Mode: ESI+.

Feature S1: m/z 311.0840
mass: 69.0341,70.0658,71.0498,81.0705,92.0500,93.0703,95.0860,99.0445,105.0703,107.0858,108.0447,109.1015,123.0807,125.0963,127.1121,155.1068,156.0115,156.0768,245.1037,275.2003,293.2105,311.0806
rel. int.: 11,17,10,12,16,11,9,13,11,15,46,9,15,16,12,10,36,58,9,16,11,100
label: C4H5O+,C4H8N+,C4H7O+,C6H9+,C6H6N+,C7H9+,C7H11+,C5H7O2+,C8H9+,C8H11+,C6H6NO+,C8H13+,C8H11O+,C8H13O+,-,C9H15O2+,C6H6NO2S+,C6H10N3O2+,C12H13N4O2+ (loss of H2O2S),-,-,C12H15N4O4S+ (precursor)
Which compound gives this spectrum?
Sulfadimethoxine, COc1cc(NS(=O)(=O)c2ccc(N)cc2)nc(OC)n1 or a close isomer (C12H14N4O4S, [M+H]+). Likely class: Benzene and substituted derivatives. Estimated probability 0.93. RT 233 s.
Possible structures for C12H14N4O4S [M+H]+ (probability): Sulfadimethoxine, COc1cc(NS(=O)(=O)c2ccc(N)cc2)nc(OC)n1 48%; Sulfadoxine, COc1ncnc(NS(=O)(=O)c2ccc(N)cc2)c1OC 9%; sulphamoprine, COc1cc(OC)nc(NS(=O)(=O)c2ccc(N)cc2)n1 8%; something else 35%

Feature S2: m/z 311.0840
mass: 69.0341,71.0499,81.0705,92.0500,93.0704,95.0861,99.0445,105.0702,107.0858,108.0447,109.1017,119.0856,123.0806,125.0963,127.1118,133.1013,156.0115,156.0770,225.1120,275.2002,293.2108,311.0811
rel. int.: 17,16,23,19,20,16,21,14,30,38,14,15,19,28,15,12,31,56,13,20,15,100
label: C4H5O+,C4H7O+,C6H9+,C6H6N+,C7H9+,C7H11+,C5H7O2+,C8H9+,C8H11+,C6H6NO+,C8H13+,C9H11+,C8H11O+,C8H13O+,-,C10H13+,C6H6NO2S+,C6H10N3O2+,C10H15N3O3+•,-,-,C12H15N4O4S+ (precursor)
Annotation?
Sulfadimethoxine, COc1cc(NS(=O)(=O)c2ccc(N)cc2)nc(OC)n1 or a close isomer (C12H14N4O4S, [M+H]+). Likely class: Benzene and substituted derivatives. Estimated probability 0.93. RT 235 s.
Possible structures for C12H14N4O4S [M+H]+ (probability): Sulfadimethoxine, COc1cc(NS(=O)(=O)c2ccc(N)cc2)nc(OC)n1 43%; Sulfadoxine, COc1ncnc(NS(=O)(=O)c2ccc(N)cc2)c1OC 9%; sulphamoprine, COc1cc(OC)nc(NS(=O)(=O)c2ccc(N)cc2)n1 7%; something else 41%

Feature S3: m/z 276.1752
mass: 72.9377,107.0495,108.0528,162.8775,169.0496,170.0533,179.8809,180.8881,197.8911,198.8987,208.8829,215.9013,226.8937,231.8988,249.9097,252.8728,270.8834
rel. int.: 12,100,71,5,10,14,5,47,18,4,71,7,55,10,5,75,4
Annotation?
No confident match or formula. RT 215 s.

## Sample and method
Instrument: Q Exactive Plus
Sample metadata: run type: pooled QC
Dataset: Swabbing Project Massive Documents data
